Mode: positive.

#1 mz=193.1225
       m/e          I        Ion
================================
   67.0547         65 C5H7+ (loss of C7H10O2)
   69.0701         49 C5H9+ (loss of C7H8O2)
   79.0546         92 C6H7+ (loss of C6H10O2)
   81.0701        104 C6H9+ (loss of C6H8O2)
   83.0494         63 C5H7O+ (loss of C7H10O)
   83.0857         42 C6H11+ (loss of C6H6O2)
   91.0543        123 C7H7+ (loss of C5H10O2)
   93.0700        131 C7H9+ (loss of C5H8O2)
   95.0493        216 C6H7O+ (loss of C6H10O)
   95.0855         47 C7H11+ (loss of C5H6O2)
  105.0700        126 C8H9+ (loss of C4H8O2)
  107.0491         35 C7H7O+ (loss of C5H10O)
  107.0858        140 C8H11+ (loss of C4H6O2)
  109.0648         94 C7H9O+ (loss of C5H8O)
  109.1011         36 C8H13+ (loss of C4H4O2)
  111.0441         99 C6H7O2+ (loss of C6H10)
  117.0697         35 C9H9+ (loss of C3H8O2)
  119.0858         96 C9H11+ (loss of C3H6O2)
  121.1012         62 C9H13+ (loss of C3H4O2)
  123.1167         57 C9H15+ (loss of C3H2O2)
  128.9637         43
  129.0698         57 C10H9+ (loss of C2H8O2)
  131.0854         84 C10H11+ (loss of C2H6O2)
  133.1013        302 C10H13+ (loss of C2H4O2)
  135.0804        168 C9H11O+ (loss of C3H6O)
  137.0597         63 C8H9O2+ (loss of C4H8)
  146.9741         48
  147.1170        199 C11H15+ (loss of CH2O2)
  149.0964         48 C10H13O+ (loss of C2H4O)
  151.1120        216 C10H15O+ (loss of C2H2O)
  151.9804         38
  157.1012         89 C12H13+ (loss of 2 H2O)
  165.1275         48 C11H17O+ (loss of CO)
  169.9907         89
  175.1118        201 C12H15O+ (loss of H2O)
  193.1224        999 C12H17O2+ precursor
What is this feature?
Composition C12H17O2+; not identified further. Confidence 1.00. RT = 622 s

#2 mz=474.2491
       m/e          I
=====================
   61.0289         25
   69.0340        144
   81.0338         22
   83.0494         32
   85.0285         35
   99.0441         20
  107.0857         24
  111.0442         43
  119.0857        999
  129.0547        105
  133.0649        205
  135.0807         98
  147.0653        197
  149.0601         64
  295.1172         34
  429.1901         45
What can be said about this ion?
No confident match or formula. RT = 626 s

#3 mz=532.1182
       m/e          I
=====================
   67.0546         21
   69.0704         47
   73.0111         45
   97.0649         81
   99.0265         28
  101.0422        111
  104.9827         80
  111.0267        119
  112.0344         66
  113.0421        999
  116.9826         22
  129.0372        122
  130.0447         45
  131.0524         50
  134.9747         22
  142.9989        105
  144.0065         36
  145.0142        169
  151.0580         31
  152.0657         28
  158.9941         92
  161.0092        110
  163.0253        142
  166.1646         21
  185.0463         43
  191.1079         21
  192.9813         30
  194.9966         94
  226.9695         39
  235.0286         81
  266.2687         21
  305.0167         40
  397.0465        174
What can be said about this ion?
Unknown. RT = 643 s

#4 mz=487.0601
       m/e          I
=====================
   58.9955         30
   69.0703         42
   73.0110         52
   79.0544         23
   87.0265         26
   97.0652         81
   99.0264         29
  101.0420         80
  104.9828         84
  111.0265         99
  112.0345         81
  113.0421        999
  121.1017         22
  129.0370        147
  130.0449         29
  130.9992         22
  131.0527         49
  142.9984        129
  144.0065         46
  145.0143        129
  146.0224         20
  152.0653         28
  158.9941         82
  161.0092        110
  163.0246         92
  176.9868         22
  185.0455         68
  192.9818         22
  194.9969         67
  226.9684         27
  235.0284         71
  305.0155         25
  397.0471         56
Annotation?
Not annotated. RT = 644 s

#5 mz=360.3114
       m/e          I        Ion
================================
   55.0548         29
   57.0705         26
   62.0606        999  C2H8NO+
   67.0547         45    C5H7+
   69.0703         63    C5H9+
   70.0655         49   C4H8N+
   71.0860         50   C5H11+
   81.0702         55    C6H9+
   83.0858         68   C6H11+
   85.0284         31
   95.0857         64   C7H11+
   97.0651         29
   97.1013         52   C7H13+
  104.9830         21
  107.0859         23
  109.1015         45   C8H13+
  113.0422         32
  123.0802         26
  123.1168         28
  137.0969         25
  245.2276         33
  324.2901        767 C20H38NO2+ (loss of 2 H2O)
  325.2746         73 C20H37O3+ (loss of H2O + NH3)
  342.3006        248 C20H40NO3+ (loss of H2O)
Which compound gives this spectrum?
Ion C20H42NO4+, likely [M+H]+ of C20H41NO4; structure open. Confidence 0.99. RT = 645 s.
Candidates for C20H41NO4 [M+H]+, with the chance of each: 9,10-dihydroxy-N-(2-hydroxyethyl)octadecanamide, CCCCCCCCC(O)C(O)CCCCCCCC(=O)NCCO, p=0.11 | other, p=0.89

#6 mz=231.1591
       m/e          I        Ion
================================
   67.0549        147 C5H7+ (loss of C7H16O4)
   69.0704         82 C5H9+ (loss of C7H14O4)
   71.0498        124 C4H7O+ (loss of C8H16O3)
   72.0811        210
   79.0549        131 C6H7+ (loss of C6H16O4)
   81.0664         43
   81.0702        246 C6H9+ (loss of C6H14O4)
   83.0861        126 C6H11+ (loss of C6H12O4)
   85.0286        999 C4H5O2+ (loss of C8H18O2)
   85.0653         73 C5H9O+ (loss of C7H14O3)
   86.0966        293
   91.0546        151 C7H7+ (loss of C5H16O4)
   93.0701        280 C7H9+ (loss of C5H14O4)
   95.0493         79 C6H7O+ (loss of C6H16O3)
   95.0859         88 C7H11+ (loss of C5H12O4)
   97.0650        312 C6H9O+ (loss of C6H14O3)
  107.0857        287 C8H11+ (loss of C4H12O4)
  109.1015         41 C8H13+ (loss of C4H10O4)
  111.0805        250 C7H11O+ (loss of C5H12O3)
  117.0705         91 C9H9+ (loss of C3H14O4)
  119.0856        505 C9H11+ (loss of C3H12O4)
  121.0654         45 C8H9O+ (loss of C4H14O3)
  121.1014         98 C9H13+ (loss of C3H10O4)
  131.0866         46 C10H11+ (loss of C2H12O4)
  133.1015        348 C10H13+ (loss of C2H10O4)
  135.0810         84 C9H11O+ (loss of C3H12O3)
  135.1169        560 C10H15+ (loss of C2H8O4)
  136.8695         43
  137.0964        311 C9H13O+ (loss of C3H10O3)
  149.1325        478 C11H17+ (loss of CH6O4)
  153.1274        244 C10H17O+ (loss of C2H6O3)
  159.1172        240 C12H15+ (loss of H8O4)
  167.1441         45 C11H19O+ (loss of CH2O2 + H2O)
  177.1275        371 C12H17O+ (loss of 3 H2O)
  195.1380        900 C12H19O2+ (loss of 2 H2O)
  213.1482        237 C12H21O3+ (loss of H2O)
Which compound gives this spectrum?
Formula C12H22O4 ([M+H]+), rings plus double bonds: 2. No structure assigned. RT = 648 s

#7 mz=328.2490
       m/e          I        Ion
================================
   55.0548        155    C4H7+
   57.0340        227   C3H5O+
   67.0547        469    C5H7+
   69.0703        290    C5H9+
   79.0546        531    C6H7+
   81.0701        672    C6H9+
   83.0857        169   C6H11+
   91.0543        529    C7H7+
   93.0700        999    C7H9+
   95.0857        611   C7H11+
   97.0650        536   C6H9O+
  105.0700        682    C8H9+
  107.0856        530   C8H11+
  109.0651        288   C7H9O+
  109.1016        255   C8H13+
  117.0699        363    C9H9+
  119.0857        707   C9H11+
  121.1012        449   C9H13+
  129.0697        172 C10H9+ (loss of C8H25NO4)
  131.0857        485 C10H11+ (loss of C8H23NO4)
  133.1013        601 C10H13+ (loss of C8H21NO4)
  135.1170        216 C10H15+ (loss of C8H19NO4)
  143.0858        158 C11H11+ (loss of C7H23NO4)
  145.1014        391 C11H13+ (loss of C7H21NO4)
  147.1169        488 C11H15+ (loss of C7H19NO4)
  149.0961        148 C10H13O+ (loss of C8H21NO3)
  157.1013        180 C12H13+ (loss of C6H21NO4)
  159.1168        376 C12H15+ (loss of C6H19NO4)
  161.1328        294 C12H17+ (loss of C6H17NO4)
  173.1321        177 C13H17+ (loss of C5H17NO4)
  185.1327        358
  203.1436        224
  219.1741        186 C15H23O+ (loss of C3H11NO3)
  221.1542        170
  257.1901        153 C18H25O+ (loss of H9NO3)
  275.2009        852 C18H27O2+ (loss of 2 H2O + NH3)
What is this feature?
Composition C18H34NO4+; not identified further. Confidence 1.00. RT = 657 s

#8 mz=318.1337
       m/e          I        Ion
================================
  119.0495         46 C8H7O+ (loss of C9H13NO4)
  147.0442        680 C9H7O2+ (loss of C8H13NO3)
  241.0862        999 C15H13O3+ (loss of C2H7NO2)
  283.0969        546 C17H15O4+ (loss of H2O + NH3)
  301.1058         30
What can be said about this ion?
Composition C17H20NO5+; not identified further. Confidence 1.00. RT = 660 s

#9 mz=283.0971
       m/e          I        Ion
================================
   69.0702         44    C5H9+
   97.0650         29
  101.0422         53
  107.0494         53 C7H7O+ (loss of C10H8O3)
  111.0265         30
  112.0345         26
  113.0420         82
  119.0493        201 C8H7O+ (loss of C9H8O3)
  121.1012         30
  129.0369         70
  130.0447         28
  131.0526         22
  147.0442        999 C9H7O2+ (loss of C8H8O2)
  223.0757         20
  241.0863        418 C15H13O3+ (loss of C2H2O)
  283.0962         34 C17H15O4+ precursor
What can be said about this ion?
Composition C17H15O4+; not identified further. Confidence 1.00. RT = 663 s

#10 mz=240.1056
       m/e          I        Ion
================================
   55.0184        190 C3H3O+ (loss of C9H15NOS)
   58.9956         22
   73.0110        367 C3H5S+ (loss of C9H13NO2)
   94.0653         23
   96.0809        623 C6H10N+ (loss of C6H8O2S)
   99.0265        103 C5H7S+ (loss of C7H11NO2)
  108.0810         25
  121.0887         40
  122.0968         21
  135.1044         66
  136.1122        312 C9H14N+ (loss of C3H4O2S)
  145.0320        893 C6H9O2S+ (loss of C6H9N)
  147.0474         41 C6H11O2S+ (loss of C6H7N)
  148.1123         33
  157.9748         40
  160.1123         43 C11H14N+ (loss of CH4O2S)
  168.0841         43 C9H14NS+ (loss of C3H4O2)
  175.9854         54
  194.1001        270 C11H16NS+ (loss of CH2O2)
  211.0660         20
  240.1056        999 C12H18NO2S+ precursor
Which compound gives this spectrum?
Composition C12H18NO2S+; not identified further. Class: Carboxylic acids and derivatives. Confidence 0.92. RT = 663 s

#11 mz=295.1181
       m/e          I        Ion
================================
   55.0185         39
   55.0549         42    C4H7+
   57.0704        108    C4H9+
   67.0546         87    C5H7+
   71.0859         84   C5H11+
   79.0545         48    C6H7+
   81.0702        107    C6H9+
   83.0858         82   C6H11+
   85.0286        224  C4H5O2+
   93.0701         77    C7H9+
   95.0857         70   C7H11+
   97.0285         75 C5H5O2+ (loss of C10H14O4)
   97.1012         62 C7H13+ (loss of C8H6O6)
   99.0807         48 C6H11O+ (loss of C9H8O5)
  101.0235         75 C4H5O3+ (loss of C11H14O3)
  105.0701         50 C8H9+ (loss of C7H10O6)
  107.0857         86 C8H11+ (loss of C7H8O6)
  109.1013         48 C8H13+ (loss of C7H6O6)
  111.0807         43 C7H11O+ (loss of C8H8O5)
  119.0858         39
  121.1014         73 C9H13+ (loss of C6H6O6)
  123.0806         39
  125.0963         63 C8H13O+ (loss of C7H6O5)
  127.0392         44 C6H7O3+ (loss of C9H12O3)
  133.0649        999 C9H9O+ (loss of C6H10O5)
  133.1010         73 C10H13+ (loss of C5H6O6)
  135.1170         48 C10H15+ (loss of C5H4O6)
  139.1120         64 C9H15O+ (loss of C6H4O5)
  147.1169         43 C11H15+ (loss of C4H4O6)
  151.0756         41 C9H11O2+ (loss of C6H8O4)
  151.1121         44 C10H15O+ (loss of C5H4O5)
  175.1117         65 C12H15O+ (loss of C3H4O5)
  193.1228         53 C12H17O2+ (loss of C3H2O4)
  221.1176        206 C13H17O3+ (loss of C2H2O3)
  239.1285         65 C13H19O4+ (loss of C2O2)
  277.2164        134
What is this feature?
Composition C15H19O6+; not identified further. Confidence 0.99. RT = 666 s

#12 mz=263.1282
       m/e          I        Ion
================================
   55.0185         19
   55.0548        191    C4H7+
   57.0340         73   C3H5O+
   61.0289         68  C2H5O2+
   67.0546         43 C5H7+ (loss of C10H12O4)
   69.0339        759 C4H5O+ (loss of C11H14O3)
   71.0495        115 C4H7O+ (loss of C11H12O3)
   73.0287         44 C3H5O2+ (loss of C12H14O2)
   83.0494        713 C5H7O+ (loss of C10H12O3)
   85.0286        486 C4H5O2+ (loss of C11H14O2)
   85.0650         23
   87.0443         53 C4H7O2+ (loss of C11H12O2)
   95.0492         62 C6H7O+ (loss of C9H12O3)
   99.0442        102 C5H7O2+ (loss of C10H12O2)
  101.0599         18
  103.0387         19
  107.0856        144 C8H11+ (loss of C7H8O4)
  111.0441        328 C6H7O2+ (loss of C9H12O2)
  113.0599        116 C6H9O2+ (loss of C9H10O2)
  116.0705         27
  119.0857        212 C9H11+ (loss of C6H8O4)
  120.0808         23
  129.0547        291 C6H9O3+ (loss of C9H10O)
  133.0648        151 C9H9O+ (loss of C6H10O3)
  133.1011         22
  135.0806        287 C9H11O+ (loss of C6H8O3)
  145.1013         30
  157.1014         38 C12H13+ (loss of C3H6O4)
  159.0802         18
  171.1171         22
  173.0962         36 C12H13O+ (loss of C3H6O3)
  185.0962         17
  199.1119         22
  263.1281        999 C15H19O4+ precursor
Which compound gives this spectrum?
Composition C15H19O4+; not identified further. Confidence 0.97. RT = 668 s

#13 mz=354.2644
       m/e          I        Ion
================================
   60.0448         44  C2H6NO+
   61.0110         43
   66.9582         41
   67.0546         71    C5H7+
   69.0704         61    C5H9+
   81.0701         62    C6H9+
  100.1122        999  C6H14N+
  113.0419        190
  117.0729         44
  131.0886         50
  137.0961         75  C9H13O+
  142.1230        310 C8H16NO+
  145.0142        279
  146.0275         49
  154.1228        653 C9H16NO+
  172.1332        315 C9H18NO2+ (loss of C11H18O2)
  196.1332        318 C11H18NO2+ (loss of C9H18O2)
  214.1431         57 C11H20NO3+ (loss of C9H16O)
  219.0336         72
  277.2173         80 C18H29O2+ (loss of C2H7NO2)
  294.2430        161 C18H32NO2+ (loss of C2H4O2)
  336.2533        166 C20H34NO3+ (loss of H2O)
  354.2645        209 C20H36NO4+ precursor
Which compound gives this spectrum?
Tentative composition C20H36NO4+. Confidence 0.89. RT = 674 s

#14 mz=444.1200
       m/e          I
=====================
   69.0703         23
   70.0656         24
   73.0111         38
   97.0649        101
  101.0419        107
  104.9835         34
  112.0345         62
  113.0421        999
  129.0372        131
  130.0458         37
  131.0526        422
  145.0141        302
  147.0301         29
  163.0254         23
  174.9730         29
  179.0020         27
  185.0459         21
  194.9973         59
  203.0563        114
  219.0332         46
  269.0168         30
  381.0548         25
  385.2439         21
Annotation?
No annotation. RT = 675 s

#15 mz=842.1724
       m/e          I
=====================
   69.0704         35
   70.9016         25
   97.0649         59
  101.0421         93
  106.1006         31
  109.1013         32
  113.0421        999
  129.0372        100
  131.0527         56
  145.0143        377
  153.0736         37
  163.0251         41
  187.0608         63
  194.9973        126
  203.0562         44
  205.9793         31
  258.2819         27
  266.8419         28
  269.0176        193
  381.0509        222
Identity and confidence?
Not annotated. RT = 683 s

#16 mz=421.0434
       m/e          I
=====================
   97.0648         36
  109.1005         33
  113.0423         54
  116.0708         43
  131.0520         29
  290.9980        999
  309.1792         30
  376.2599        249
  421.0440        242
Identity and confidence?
Unassigned. RT = 683 s

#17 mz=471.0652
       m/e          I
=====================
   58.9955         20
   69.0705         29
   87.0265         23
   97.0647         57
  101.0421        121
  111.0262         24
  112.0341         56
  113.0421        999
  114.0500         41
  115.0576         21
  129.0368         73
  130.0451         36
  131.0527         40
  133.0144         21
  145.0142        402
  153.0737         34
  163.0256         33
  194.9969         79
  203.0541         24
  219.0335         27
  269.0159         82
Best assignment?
Not annotated. RT = 685 s

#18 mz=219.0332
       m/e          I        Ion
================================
   73.0111         24
   79.0544         28
   99.0264         40
  111.0266         24
  112.0342         78
  113.0420        999 C6H9S+ (loss of C3H6S2)
  114.0499        105
  121.1007         27
  145.0142        777 C6H9S2+ (loss of C3H6S)
  219.0335         65 C9H15S3+ precursor
Best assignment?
Composition C9H15S3+; not identified further. Confidence 0.98. RT = 687 s.
Candidates for C9H14S3 [M+H]+, with the chance of each: 2-[(prop-2-enyldisulfanyl)methyl]-3,4-dihydro-2H-thiopyran, C=CCSSCC1CCC=CS1, p=0.20 | 3-[(prop-2-enyldisulfanyl)methyl]-3,4-dihydro-2H-thiopyran, C=CCSSCC1CC=CSC1, p=0.04 | other, p=0.76

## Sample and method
Sample origin: Bacteroides thetaiotaomicron
Acquired on: Q Exactive
Strain: VPI-5482
Treatment: Onions extract
Method: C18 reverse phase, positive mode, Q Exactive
Time: 0 h
Extract: C18 SPE, methanol-water (1:1)
Medium: PSB
Project: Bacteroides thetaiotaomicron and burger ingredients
